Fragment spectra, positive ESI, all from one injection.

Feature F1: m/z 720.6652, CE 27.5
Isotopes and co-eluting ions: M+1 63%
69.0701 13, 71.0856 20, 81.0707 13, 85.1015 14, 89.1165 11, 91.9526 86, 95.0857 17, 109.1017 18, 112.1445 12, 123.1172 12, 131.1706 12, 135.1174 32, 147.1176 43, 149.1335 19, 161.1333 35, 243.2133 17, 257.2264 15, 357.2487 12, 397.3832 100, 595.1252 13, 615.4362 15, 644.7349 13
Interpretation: Ion C49H86NO2+, likely [M+NH4]+ of C49H82O2; structure open. Elutes at 21.8 min.
Possible structures for C49H82O2 [M+NH4]+ (probability): CCC=CCC=CCC=CCCCCCCCCCC(=O)OC1CCC2(C)C(=CCC3C2CCC2(C)C(C(C)CCC(CC)C(C)C)CCC32)C1, p=0.29 | CCCCCC=CCC=CCC=CCCCCCCC(=O)OC1CCC2(C)C(=CCC3C2CCC2(C)C(C(C)CCC(CC)C(C)C)CCC32)C1, p=0.19 | CCCCCCCCCC=CC=CCCCCCCCC(=O)OC1CCC2(C)C(=CCC3C2CCC2(C)C(C(C)C=CC(C)C(C)C)CCC32)C1, p=0.05 | CCCCCC=CCC=CCC=CCC=CCCCC(=O)OC1CCC2(C)C(CCC3C2CCC2(C)C(C(C)CCC(CC)C(C)C)CCC32)C1, p=0.04 | CCCCCC=CCC=CCCCCCCCCCC(=O)OC1CCC2(C)C(=CCC3C2CCC2(C)C(C(C)C=CC(CC)C(C)C)CCC32)C1, p=0.03 | other, p=0.40

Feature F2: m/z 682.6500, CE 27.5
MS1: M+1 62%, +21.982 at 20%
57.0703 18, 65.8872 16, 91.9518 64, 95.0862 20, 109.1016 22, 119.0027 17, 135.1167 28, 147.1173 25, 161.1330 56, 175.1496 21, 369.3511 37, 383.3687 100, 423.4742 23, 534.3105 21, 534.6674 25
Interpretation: Ion C46H84NO2+, likely [M+NH4]+ of C46H80O2; structure open. Likely class: Steroids and steroid derivatives. Elutes at 22.2 min.

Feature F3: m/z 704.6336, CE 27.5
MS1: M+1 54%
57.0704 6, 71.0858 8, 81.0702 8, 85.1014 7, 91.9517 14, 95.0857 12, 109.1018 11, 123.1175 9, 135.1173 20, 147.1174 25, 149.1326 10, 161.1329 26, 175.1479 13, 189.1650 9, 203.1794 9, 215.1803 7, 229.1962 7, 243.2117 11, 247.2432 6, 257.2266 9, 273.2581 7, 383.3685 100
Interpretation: Fragment formulas: 383.3685 C28H47+, 175.1479 C13H19+, 161.1329 C12H17+, 147.1174 C11H15+, 135.1173 C10H15+, 95.0857 C7H11+. Ion C48H82NO2+, likely [M+NH4]+ of C48H78O2; structure open. Elutes at 21.4 min.
Possible structures for C48H78O2 [M+NH4]+ (probability): CCCCCC=CCC=CCC=CCCCCCCC(=O)OC1CCC2(C)C(=CCC3C2CCC2(C)C(C(C)C=CC(C)C(C)C)CCC32)C1, p=0.50 | CCC=CCC=CCC=CCC=CCCCCCC(=O)OC1CCC2(C)C(=CCC3C2CCC2(C)C(C(C)CCC(CC)C(C)C)CCC32)C1, p=0.06 | other, p=0.44

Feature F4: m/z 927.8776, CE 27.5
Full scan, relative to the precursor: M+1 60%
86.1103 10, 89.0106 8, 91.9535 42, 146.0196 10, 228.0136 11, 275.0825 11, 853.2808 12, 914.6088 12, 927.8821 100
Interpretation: No annotation. Elutes at 22.9 min.

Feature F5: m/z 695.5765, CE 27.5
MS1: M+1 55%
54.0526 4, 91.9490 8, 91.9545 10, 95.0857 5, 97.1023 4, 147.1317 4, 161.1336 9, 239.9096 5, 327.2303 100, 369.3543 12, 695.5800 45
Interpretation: [M+Na]+ of CE 20:4, C47H76O2. Elutes at 24.7 min.

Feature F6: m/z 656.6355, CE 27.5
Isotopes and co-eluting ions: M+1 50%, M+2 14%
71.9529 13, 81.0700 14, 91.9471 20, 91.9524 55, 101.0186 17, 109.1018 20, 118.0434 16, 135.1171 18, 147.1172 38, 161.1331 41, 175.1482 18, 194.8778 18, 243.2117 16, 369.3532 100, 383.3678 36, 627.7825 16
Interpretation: Peaks explained: 383.3678 C28H47+, 369.3532 C27H45+, 161.1331 C12H17+, 147.1172 C11H15+. CE 17:0, C44H78O2, [M+NH4]+; cholesteryl ester by its class-specific fragments. Elutes at 22.2 min.

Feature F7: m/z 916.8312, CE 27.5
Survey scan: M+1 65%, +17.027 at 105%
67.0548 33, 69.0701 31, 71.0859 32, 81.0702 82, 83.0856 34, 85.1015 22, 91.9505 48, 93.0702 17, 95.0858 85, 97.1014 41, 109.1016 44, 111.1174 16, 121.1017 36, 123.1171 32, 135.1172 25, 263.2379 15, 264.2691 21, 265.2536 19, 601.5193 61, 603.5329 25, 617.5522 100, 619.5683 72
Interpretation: Assigned ions: 617.5522 C40H73O4+, 95.0858 C7H11+. The ion is C58H110NO6+. Elutes at 21.4 min.

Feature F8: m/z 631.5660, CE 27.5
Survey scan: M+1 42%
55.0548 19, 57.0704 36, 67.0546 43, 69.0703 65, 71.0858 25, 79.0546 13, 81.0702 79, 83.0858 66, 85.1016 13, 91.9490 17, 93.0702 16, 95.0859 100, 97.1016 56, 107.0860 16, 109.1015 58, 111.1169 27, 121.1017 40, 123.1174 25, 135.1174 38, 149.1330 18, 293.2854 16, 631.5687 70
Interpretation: Peaks explained: 95.0859 C7H11+, 83.0858 C6H11+, 81.0702 C6H9+, 69.0703 C5H9+. The ion is C41H75O4+. Elutes at 21.4 min.

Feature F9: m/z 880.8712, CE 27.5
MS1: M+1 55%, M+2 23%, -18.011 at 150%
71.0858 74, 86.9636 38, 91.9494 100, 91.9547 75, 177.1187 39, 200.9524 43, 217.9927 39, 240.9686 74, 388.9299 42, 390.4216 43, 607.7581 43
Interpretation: No annotation. Elutes at 22.4 min.

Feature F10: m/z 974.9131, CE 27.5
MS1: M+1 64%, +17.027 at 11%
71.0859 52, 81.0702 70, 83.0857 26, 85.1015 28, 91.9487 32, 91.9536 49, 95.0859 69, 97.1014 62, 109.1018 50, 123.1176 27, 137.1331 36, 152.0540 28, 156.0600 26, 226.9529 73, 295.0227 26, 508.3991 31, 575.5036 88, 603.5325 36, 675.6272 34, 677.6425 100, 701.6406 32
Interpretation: Main product ions: 677.6425 C44H85O4+, 575.5036 C37H67O4+, 95.0859 C7H11+, 81.0702 C6H9+. The ion is C62H120NO6+. Elutes at 22.2 min.

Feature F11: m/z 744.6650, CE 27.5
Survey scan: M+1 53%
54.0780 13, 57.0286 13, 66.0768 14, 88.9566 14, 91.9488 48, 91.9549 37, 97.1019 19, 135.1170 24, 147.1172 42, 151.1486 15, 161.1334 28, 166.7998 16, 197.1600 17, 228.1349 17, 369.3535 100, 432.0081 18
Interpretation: Fragments: 369.3535 C27H45+, 161.1334 C12H17+, 147.1172 C11H15+, 135.1170 C10H15+. Fragments are those of a cholesteryl ester. Mass fits CE 24:5, C51H82O2, as [M+NH4]+. Elutes at 21.7 min.

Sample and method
Species: Mus musculus
Acquired on: Thermo Q Exactive Orbitrap
Material: blood plasma
Medium: control diet
Treatment: dimethyl fumarate
Sample metadata: diet: ctrl; sample source: Plasma; chromatography: Reversed phase; Thermo Acclaim C30 (150 x 2.1mm,3um)
Data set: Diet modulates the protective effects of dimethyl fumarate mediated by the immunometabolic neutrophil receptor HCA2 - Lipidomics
